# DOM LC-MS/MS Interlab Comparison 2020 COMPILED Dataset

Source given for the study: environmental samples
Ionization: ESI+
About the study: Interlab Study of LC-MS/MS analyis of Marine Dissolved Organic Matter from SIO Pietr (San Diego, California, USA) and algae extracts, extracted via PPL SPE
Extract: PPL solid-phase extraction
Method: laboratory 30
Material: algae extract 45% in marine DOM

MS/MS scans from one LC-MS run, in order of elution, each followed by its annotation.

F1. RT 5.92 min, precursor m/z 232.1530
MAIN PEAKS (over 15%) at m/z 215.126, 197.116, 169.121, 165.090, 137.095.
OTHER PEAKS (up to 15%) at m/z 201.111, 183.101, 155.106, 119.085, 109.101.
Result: The ion is C11H22NO4+. Estimated probability 1.00.
Peak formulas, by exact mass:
  m/z 109.101 C8H13+
  m/z 119.085 C9H11+
  m/z 137.095 C9H13O+ (C2H9NO3 lost)
  m/z 155.106 C9H15O2+ (C2H7NO2 lost)
  m/z 165.090 C10H13O2+ (CH9NO2 lost)
  m/z 169.121 C10H17O2+ (CH5NO2 lost)
  m/z 183.101 C10H15O3+ (CH7NO lost)
  m/z 197.116 C11H17O3+ (H2O + NH3 lost)
  m/z 201.111 C10H17O4+ (CH5N lost)
  m/z 215.126 C11H19O4+ (NH3 lost)

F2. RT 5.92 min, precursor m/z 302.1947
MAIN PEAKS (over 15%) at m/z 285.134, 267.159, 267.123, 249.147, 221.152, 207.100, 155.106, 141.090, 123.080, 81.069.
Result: The ion is C15H28NO5+. Estimated probability 0.95.
Peak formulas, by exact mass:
  m/z 81.069 C6H9+
  m/z 123.080 C8H11O+
  m/z 141.090 C8H13O2+
  m/z 155.106 C9H15O2+
  m/z 207.100 C12H15O3+ (C3H13NO2 lost)
  m/z 221.152 C14H21O2+ (CH7NO3 lost)
  m/z 249.147 C15H21O3+ (2 H2O + NH3 lost)

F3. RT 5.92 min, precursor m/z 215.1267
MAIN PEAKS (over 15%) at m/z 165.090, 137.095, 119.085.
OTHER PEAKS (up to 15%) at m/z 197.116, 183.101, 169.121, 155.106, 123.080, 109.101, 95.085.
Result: The ion is C11H19O4+. Estimated probability 1.00.
Peak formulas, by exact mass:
  m/z 95.085 C7H11+
  m/z 109.101 C8H13+
  m/z 119.085 C9H11+ (C2H8O4 lost)
  m/z 123.080 C8H11O+ (C3H8O3 lost)
  m/z 137.095 C9H13O+ (C2H6O3 lost)
  m/z 155.106 C9H15O2+ (C2H4O2 lost)
  m/z 165.090 C10H13O2+ (CH6O2 lost)
  m/z 169.121 C10H17O2+ (CH2O2 lost)
  m/z 183.101 C10H15O3+ (CH4O lost)
  m/z 197.116 C11H17O3+ (H2O lost)

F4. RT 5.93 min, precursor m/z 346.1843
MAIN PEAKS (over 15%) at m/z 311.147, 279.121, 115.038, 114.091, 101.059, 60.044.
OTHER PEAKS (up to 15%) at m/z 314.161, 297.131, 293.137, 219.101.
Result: The ion is C16H28NO7+. Estimated probability 0.98.
Peak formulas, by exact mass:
  m/z 101.059 C5H9O2+
  m/z 115.038 C5H7O3+
  m/z 219.101 C13H15O3+
  m/z 279.121 C15H19O5+ (CH9NO2 lost)
  m/z 293.137 C16H21O5+ (2 H2O + NH3 lost)
  m/z 297.131 C15H21O6+ (CH7NO lost)
  m/z 311.147 C16H23O6+ (H2O + NH3 lost)

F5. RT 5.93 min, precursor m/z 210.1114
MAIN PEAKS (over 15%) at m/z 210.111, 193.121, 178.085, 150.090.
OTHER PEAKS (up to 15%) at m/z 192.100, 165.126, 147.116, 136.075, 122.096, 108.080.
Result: The ion is C11H16NO3+. Estimated probability 1.00.
Peak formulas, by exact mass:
  m/z 108.080 C7H10N+
  m/z 122.096 C8H12N+ (C3H4O3 lost)
  m/z 136.075 C8H10NO+ (C3H6O2 lost)
  m/z 150.090 C9H12NO+ (C2H4O2 lost)
  m/z 178.085 C10H12NO2+ (CH4O lost)
  m/z 192.100 C11H14NO2+ (H2O lost)
  m/z 210.111 precursor

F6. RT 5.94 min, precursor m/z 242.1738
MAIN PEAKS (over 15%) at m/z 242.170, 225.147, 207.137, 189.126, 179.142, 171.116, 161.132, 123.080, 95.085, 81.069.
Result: The ion is C13H24NO3+. Estimated probability 0.99.
Peak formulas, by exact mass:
  m/z 81.069 C6H9+
  m/z 95.085 C7H11+
  m/z 123.080 C8H11O+
  m/z 161.132 C12H17+ (CH7NO3 lost)
  m/z 171.116 C13H15+ (H9NO3 lost)
  m/z 179.142 C12H19O+ (CH5NO2 lost)
  m/z 189.126 C13H17O+ (2 H2O + NH3 lost)
  m/z 207.137 C13H19O2+ (H2O + NH3 lost)
  m/z 225.147 C13H21O3+ (NH3 lost)

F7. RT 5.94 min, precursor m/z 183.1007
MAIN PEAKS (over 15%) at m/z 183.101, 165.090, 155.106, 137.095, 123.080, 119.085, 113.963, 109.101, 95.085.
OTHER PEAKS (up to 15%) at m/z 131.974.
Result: The ion is C10H15O3+. Estimated probability 1.00.
Peak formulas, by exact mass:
  m/z 95.085 C7H11+ (C3H4O3 lost)
  m/z 109.101 C8H13+ (C2H2O3 lost)
  m/z 119.085 C9H11+ (CH2O2 + H2O lost)
  m/z 123.080 C8H11O+ (C2H4O2 lost)
  m/z 137.095 C9H13O+ (CH2O2 lost)
  m/z 155.106 C9H15O2+ (CO lost)
  m/z 165.090 C10H13O2+ (H2O lost)
  m/z 183.101 precursor

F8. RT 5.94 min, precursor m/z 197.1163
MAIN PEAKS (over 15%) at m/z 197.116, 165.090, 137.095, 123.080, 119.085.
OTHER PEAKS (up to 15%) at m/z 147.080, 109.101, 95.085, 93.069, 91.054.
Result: The ion is C11H17O3+. Estimated probability 1.00.
Peak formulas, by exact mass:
  m/z 91.054 C7H7+
  m/z 93.069 C7H9+
  m/z 95.085 C7H11+
  m/z 109.101 C8H13+ (C3H4O3 lost)
  m/z 119.085 C9H11+ (C2H6O3 lost)
  m/z 123.080 C8H11O+ (C3H6O2 lost)
  m/z 137.095 C9H13O+ (C2H4O2 lost)
  m/z 147.080 C10H11O+ (CH6O2 lost)
  m/z 165.090 C10H13O2+ (CH4O lost)
  m/z 197.116 precursor

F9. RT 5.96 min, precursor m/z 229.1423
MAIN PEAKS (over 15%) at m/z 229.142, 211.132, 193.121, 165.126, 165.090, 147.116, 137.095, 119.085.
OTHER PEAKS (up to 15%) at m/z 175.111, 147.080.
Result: The ion is C12H21O4+. Estimated probability 1.00.
Peak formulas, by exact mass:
  m/z 119.085 C9H11+
  m/z 137.095 C9H13O+ (C3H8O3 lost)
  m/z 147.080 C10H11O+ (C2H10O3 lost)
  m/z 147.116 C11H15+ (CH6O4 lost)
  m/z 165.090 C10H13O2+ (C2H8O2 lost)
  m/z 165.126 C11H17O+ (CH2O2 + H2O lost)
  m/z 175.111 C12H15O+ (3 H2O lost)
  m/z 193.121 C12H17O2+ (2 H2O lost)
  m/z 211.132 C12H19O3+ (H2O lost)
  m/z 229.142 precursor

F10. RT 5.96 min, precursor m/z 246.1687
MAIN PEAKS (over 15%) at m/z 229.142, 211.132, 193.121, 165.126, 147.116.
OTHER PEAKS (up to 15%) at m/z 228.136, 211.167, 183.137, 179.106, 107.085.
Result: Likely formula C12H20O4 ([M+NH4]+, ion C12H24NO4+). Estimated probability 0.96.
Peak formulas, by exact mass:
  m/z 107.085 C8H11+
  m/z 147.116 C11H15+ (CH9NO4 lost)
  m/z 165.126 C11H17O+ (CH7NO3 lost)
  m/z 179.106 C11H15O2+ (CH9NO2 lost)
  m/z 183.137 C11H19O2+ (CH5NO2 lost)
  m/z 193.121 C12H17O2+ (2 H2O + NH3 lost)
  m/z 211.132 C12H19O3+ (H2O + NH3 lost)
  m/z 229.142 C12H21O4+ (NH3 lost)

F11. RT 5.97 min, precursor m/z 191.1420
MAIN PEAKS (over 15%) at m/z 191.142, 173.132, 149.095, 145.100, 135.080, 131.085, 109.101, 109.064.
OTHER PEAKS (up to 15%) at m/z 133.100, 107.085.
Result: The ion is C13H19O+. Estimated probability 1.00.
Peak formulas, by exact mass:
  m/z 107.085 C8H11+ (C5H8O lost)
  m/z 109.064 C7H9O+ (C6H10 lost)
  m/z 109.101 C8H13+ (C5H6O lost)
  m/z 131.085 C10H11+ (C3H8O lost)
  m/z 133.100 C10H13+ (C3H6O lost)
  m/z 135.080 C9H11O+ (C4H8 lost)
  m/z 145.100 C11H13+ (C2H6O lost)
  m/z 149.095 C10H13O+ (C3H6 lost)
  m/z 173.132 C13H17+ (H2O lost)
  m/z 191.142 precursor

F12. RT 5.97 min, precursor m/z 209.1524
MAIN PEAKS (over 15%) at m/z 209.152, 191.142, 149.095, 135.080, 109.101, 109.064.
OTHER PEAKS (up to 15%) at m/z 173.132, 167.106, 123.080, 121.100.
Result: The ion is C13H21O2+. Estimated probability 1.00.
Peak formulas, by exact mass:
  m/z 109.064 C7H9O+
  m/z 109.101 C8H13+
  m/z 123.080 C8H11O+ (C5H10O lost)
  m/z 135.080 C9H11O+ (C4H10O lost)
  m/z 149.095 C10H13O+ (C3H8O lost)
  m/z 167.106 C10H15O2+ (C3H6 lost)
  m/z 173.132 C13H17+ (2 H2O lost)
  m/z 191.142 C13H19O+ (H2O lost)
  m/z 209.152 precursor
